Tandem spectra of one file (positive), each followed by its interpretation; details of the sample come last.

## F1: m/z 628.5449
strong	628.5457 [C37H74NO6+ (precursor)]	355.2826 [C21H39O4+]	523.4671	383.3138 [C23H43O4+]
weak	593.5485	411.3443	239.2354	467.4081	211.2056	355.3147	495.4545	439.3798	551.4971	95.0881
Annotation: Lipid: TG 34:0 (C37H70O6, [M+NH4]+). Retention 8.4 min.

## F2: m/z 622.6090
strong	604.5999 [C40H78NO2+ (H2O lost)]	264.2685 [C18H34N+]
medium	622.6109 [C40H80NO3+ (precursor)]	586.5891 [C40H76NO+ (2 H2O lost)]	282.2784 [C18H36NO+]	252.2680 [C17H34N+]
weak	574.5901	340.3567	250.2524
Annotation: Fragments are those of a ceramide. Mass fits Cer 18:1;O2/22:0, C40H79NO3, as [M+H]+. Double-bond positions are not determined. Retention 8.5 min.

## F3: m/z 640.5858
strong	605.5467 [C39H73O4+ (H2O + NH3 lost)]
medium	341.3040 [C21H41O3+]	339.2885 [C21H39O3+]	640.5848 [C39H78NO5+ (precursor)]
weak	623.5592
Annotation: Ion C39H78NO5+, likely [M+NH4]+ of C39H74O5; structure open. Likely class: Glycerolipids. Retention 8.5 min.

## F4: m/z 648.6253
strong	630.6138	264.2682 [C18H34N+]
medium	648.6233 [C42H82NO3+ (precursor)]	612.6028	282.2780 [C18H36NO+]
weak	252.2675 [C17H34N+]	600.6051
Annotation: Level 3: Cer 18:1;O2/24:1 | C42H81NO3 | [M+H]+. Retention 8.5 min.

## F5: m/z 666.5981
strong	631.5621 [C41H75O4+ (H2O + NH3 lost)]	666.6008 [C41H80NO5+ (precursor)]
medium	367.3198 [C23H43O3+]	339.2885 [C21H39O3+]	648.6261	369.3430	649.5754 [C41H77O5+ (NH3 lost)]	337.2726 [C21H37O3+]	630.6180
weak	365.2997	341.3092	648.6626	629.5170	264.2683
Annotation: Ion C41H80NO5+, likely [M+NH4]+ of C41H76O5; structure open. Likely class: Glycerolipids. Retention 8.6 min.

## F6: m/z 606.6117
strong	606.6162 [C40H80NO2+ (precursor)]
medium	588.6050 [C40H78NO+ (H2O lost)]	266.2836 [C18H36N+]	340.3551
weak	284.2971 [C18H38NO+]	578.6475	268.3008	509.4012	590.1602
Annotation: The ion is C40H80NO2+. Likely class: Sphingolipids. Retention 8.7 min.
Possible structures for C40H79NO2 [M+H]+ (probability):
- N-[(E,2S,3R)-3-hydroxyoctadec-4-en-2-yl]docosanamide, CCCCCCCCCCCCCC=CC(O)C(C)NC(=O)CCCCCCCCCCCCCCCCCCCCC (43%)
- CCCCCCCCCCCCCC=CC(O)CCNC(=O)CCCCCCCCCCCCCCCCCCCCC (in silico) (3%)
- CCCCCCCCCCCCCC=CCC(CO)NC(=O)CCCCCCCCCCCCCCCCCCCCC (in silico) (3%)
- none of these (51%)

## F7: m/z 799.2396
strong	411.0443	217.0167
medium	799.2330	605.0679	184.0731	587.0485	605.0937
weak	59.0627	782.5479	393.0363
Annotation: Unassigned. Retention 8.7 min.

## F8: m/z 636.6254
strong	618.6156 [C41H80NO2+ (H2O lost)]	264.2686 [C18H34N+]
medium	636.6287 [C41H82NO3+ (precursor)]	600.6041 [C41H78NO+ (2 H2O lost)]	282.2789 [C18H36NO+]
weak	252.2682 [C17H34N+]	588.6038	278.2825	354.3707	250.2519
Annotation: Cer 18:1;O2/23:0, C41H81NO3, [M+H]+; ceramide by its class-specific fragments. Retention 8.7 min.

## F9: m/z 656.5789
strong	656.5790 [C39H78NO6+ (precursor)]	383.3143 [C23H43O4+]	551.5002 [C35H67O4+]
medium	523.4695 [C33H63O4+]	411.3454 [C25H47O4+]	439.3746
weak	239.2356	495.4388	355.2811	369.2971	621.5811	467.4141	591.3704
Annotation: [M+NH4]+ of TG 36:0, C39H74O6 (rule-based lipid annotation). Retention 8.8 min.

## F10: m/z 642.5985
strong	607.5629 [C39H75O4+ (H2O + NH3 lost)]	341.3034 [C21H41O3+]
weak	625.5748	313.2722	95.0872
Annotation: Head-group and chain ions give diacylglycerol: DG 18:0_18:0, C39H76O5, [M+NH4]+. Retention 8.9 min.

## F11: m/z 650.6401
strong	632.6311 [C42H82NO2+ (H2O lost)]	264.2681 [C18H34N+]
medium	650.6412 [C42H84NO3+ (precursor)]	614.6213 [C42H80NO+ (2 H2O lost)]	282.2786 [C18H36NO+]
weak	252.2681	602.6219	368.3856
Annotation: [M+H]+ of Cer 18:1;O2/24:0, C42H83NO3 (rule-based lipid annotation). Retention 9.0 min.

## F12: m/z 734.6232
strong	734.6258 [C45H84NO6+ (precursor)]	575.5009 [C37H67O4+]
medium	461.3586	437.3596	463.3753	435.3445 [C27H47O4+]	547.4688 [C35H63O4+]
weak	601.5134	573.4827	519.4374	717.6002	439.3757	489.3918	263.2353
Annotation: [M+NH4]+ of TG 42:3, C45H80O6 (rule-based lipid annotation). Retention 9.1 min.

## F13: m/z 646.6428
strong	646.6456 [C43H84NO2+ (precursor)]
medium	264.2681 [C18H34N+]	278.2838 [C19H36N+]	628.6318
weak	282.2786 [C18H36NO+]	292.3010 [C20H38N+]	616.6360 [C42H82NO+ (CH2O lost)]	252.2679 [C17H34N+]	296.2927	266.2833 [C18H36N+]	370.3534	382.3992	368.3879	644.5665
Annotation: The ion is C43H84NO2+. Retention 9.1 min.

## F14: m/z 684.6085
strong	684.6090 [C41H82NO6+ (precursor)]	411.3445 [C25H47O4+]	551.4995
medium	579.5302	383.3138 [C23H43O4+]
weak	439.3782 [C27H51O4+]	467.4082	523.4710	239.2352	369.3514
Annotation: Lipid: TG 38:0 (C41H78O6, [M+NH4]+). Retention 9.2 min.

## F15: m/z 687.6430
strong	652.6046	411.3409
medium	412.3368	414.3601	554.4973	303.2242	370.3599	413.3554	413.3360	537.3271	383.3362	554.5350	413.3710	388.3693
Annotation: No annotation. Retention 9.2 min.

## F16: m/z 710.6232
strong	710.6246 [C43H84NO6+ (precursor)]	437.3601 [C27H49O4+]	577.5129
medium	411.3456 [C25H47O4+]	523.4689 [C33H63O4+]	409.3294 [C25H45O4+]	605.5457	465.3923 [C29H53O4+]	551.4991
weak	495.4372	549.4861 [C35H65O4+]	439.3781 [C27H51O4+]	493.4178	693.6052
Annotation: triacylglycerol; TG 40:1; C43H80O6; [M+NH4]+. Sum composition; the individual chains are not resolved. Retention 9.3 min.

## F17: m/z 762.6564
strong	762.6547 [C47H88NO6+ (precursor)]
medium	575.4996	547.4705 [C35H63O4+]	489.3928 [C31H53O4+]	465.3933 [C29H53O4+]	491.4062	467.4064	517.4238 [C33H57O4+]	573.4846 [C37H65O4+]	463.3767 [C29H51O4+]	545.4543 [C35H61O4+]
weak	519.4380 [C33H59O4+]	521.4494	745.6327 [C47H85O6+ (NH3 lost)]
Annotation: [M+NH4]+ of TG 44:3, C47H84O6 (rule-based lipid annotation). Retention 9.4 min.

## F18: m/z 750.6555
strong	750.6522
medium	575.4987	477.3903	453.3905	549.4839	479.4082 [C30H55O4+]	451.3781 [C28H51O4+]
weak	493.4218	577.5152	535.4724 [C34H63O4+]	521.4544 [C33H61O4+]	563.5044 [C36H67O4+]	491.4043	465.3953 [C29H53O4+]
Annotation: [M+NH4]+ of TG 43:2, C46H84O6 (rule-based lipid annotation). Only the total of carbons and double bonds is known. Retention 9.5 min.

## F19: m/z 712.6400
strong	712.6403 [C43H86NO6+ (precursor)]	439.3756 [C27H51O4+]	551.4999	467.4074 [C29H55O4+]
medium	495.4365	523.4680
weak	411.3434	579.5336	239.2365
Annotation: Lipid: TG 40:0 (C43H82O6, [M+NH4]+). Retention 9.5 min.

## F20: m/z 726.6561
strong	726.6532 [C44H88NO6+ (precursor)]	453.3920 [C28H53O4+]
medium	551.4998	481.4239 [C30H57O4+]	467.4074 [C29H55O4+]	509.4529	537.4814	523.4684
weak	439.3756 [C27H51O4+]	495.4335	708.6837	537.5067	565.5306	565.5020
Annotation: Lipid: TG 41:0 (C44H84O6, [M+NH4]+). Retention 9.7 min.

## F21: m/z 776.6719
strong	776.6685 [C48H90NO6+ (precursor)]	575.4987
medium	758.7342	503.4048	479.4039	563.4964	505.4248 [C32H57O4+]	502.5008 [C34H64NO+]
weak	477.3932 [C30H53O4+]	264.2701 [C18H34N+]	491.4104 [C31H55O4+]	547.4769	577.5114	549.4855 [C35H65O4+]
Annotation: triacylglycerol; TG 45:3; C48H86O6; [M+NH4]+. Retention 9.7 min.

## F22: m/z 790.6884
strong	790.6837 [C49H92NO6+ (precursor)]	493.4224 [C31H57O4+]	519.4374	573.4839	545.4527	547.4688 [C35H63O4+]
medium	575.4996	517.4218	491.4071 [C31H55O4+]	601.5148	773.6594	521.4531	495.4384 [C31H59O4+]
weak	549.4857 [C35H65O4+]
Annotation: [M+NH4]+ of TG 46:3, C49H88O6 (rule-based lipid annotation). Only the total of carbons and double bonds is known. Retention 9.7 min.

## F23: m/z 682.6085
strong	369.3497 [C27H45+]
medium	682.6100 [C45H80NO3+ (precursor)]	665.5839 [C45H77O3+ (NH3 lost)]	297.2409 [C18H33O3+]
weak	279.2298	161.1322	243.2078	147.1167	287.2726	259.2397	175.1471	665.4403	135.1169	609.3820
Annotation: [M+NH4]+ of CE 18:2;O, C45H76O3. Retention 9.7 min.

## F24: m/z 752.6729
strong	752.6722 [C46H90NO6+ (precursor)]	479.4060	577.5156 [C37H69O4+]
medium	453.3931 [C28H53O4+]	507.4384 [C32H59O4+]	493.4247 [C31H57O4+]	481.4210	537.4850 [C34H65O4+]	535.4714 [C34H63O4+]
weak	563.5008 [C36H67O4+]	495.4384 [C31H59O4+]	551.5005 [C35H67O4+]	509.4550 [C32H61O4+]	549.4902 [C35H65O4+]
Annotation: [M+NH4]+ of TG 43:1, C46H86O6 (rule-based lipid annotation). Only the total of carbons and double bonds is known. Retention 9.7 min.

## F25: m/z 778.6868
strong	778.6852 [C48H92NO6+ (precursor)]
medium	481.4194	505.4207	507.4367	519.4365	577.5131	479.4073 [C30H55O4+]	561.4831	521.4531	535.4653	563.4996	575.4978	533.4542 [C34H61O4+]	493.4200
Annotation: [M+NH4]+ of TG 45:2, C48H88O6 (rule-based lipid annotation). Retention 9.8 min.

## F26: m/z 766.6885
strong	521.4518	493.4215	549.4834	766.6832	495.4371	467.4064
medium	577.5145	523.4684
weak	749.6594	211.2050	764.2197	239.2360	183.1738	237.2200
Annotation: Level 3: TG 44:1 | C47H88O6 | [M+NH4]+. Retention 9.8 min.

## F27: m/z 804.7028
strong	804.7028 [C50H94NO6+ (precursor)]
medium	507.4390 [C32H59O4+]	545.4544 [C35H61O4+]	533.4518	561.4855 [C36H65O4+]	547.4693 [C35H63O4+]	559.4662	509.4558 [C32H61O4+]	519.4368	505.4217
weak	531.4365	587.5006 [C38H67O4+]	575.4962	787.6731
Annotation: The ion is C50H94NO6+. Likely class: Glycerolipids. Retention 9.8 min.

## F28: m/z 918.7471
strong	918.7476 [C59H100NO6+ (precursor)]
medium	597.4841	599.4994	901.7230 [C59H97O6+ (NH3 lost)]	621.4847 [C41H65O4+]	619.5253	623.4996 [C41H67O4+]
weak	603.5304	617.5107 [C39H69O5+]	337.2717 [C21H37O3+]	605.5440	573.4810	287.2370 [C20H31O+]	335.2560
Annotation: Lipid: TG 56:9 (C59H96O6, [M+NH4]+). Retention 9.8 min.

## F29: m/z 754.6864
strong	754.6863 [C46H92NO6+ (precursor)]	481.4207	509.4517	495.4366
medium	537.4842	523.4681	551.4982	467.4049
weak	565.5184 [C36H69O4+]	453.3908	579.5431	211.2045	183.1736	225.2223
Annotation: Lipid: TG 43:0 (C46H88O6, [M+NH4]+). Retention 9.9 min.

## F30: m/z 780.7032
strong	780.7045 [C48H94NO6+ (precursor)]
medium	507.4385 [C32H59O4+]	535.4695 [C34H63O4+]	521.4537 [C33H61O4+]	523.4695 [C33H63O4+]	509.4529	563.5009 [C36H67O4+]	481.4222	537.4864 [C34H65O4+]	495.4380 [C31H59O4+]
weak	577.5143	493.4210	549.4839	565.5172 [C36H69O4+]
Annotation: triacylglycerol; TG 45:1; C48H90O6; [M+NH4]+. Retention 10.0 min.

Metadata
Sample origin: Homo sapiens
Material: serum
Method: positive mode
Treatment: aromatase inhibitor therapy
Time: 3 months
Clinical group: no significant arthralgia, stayed on therapy
Data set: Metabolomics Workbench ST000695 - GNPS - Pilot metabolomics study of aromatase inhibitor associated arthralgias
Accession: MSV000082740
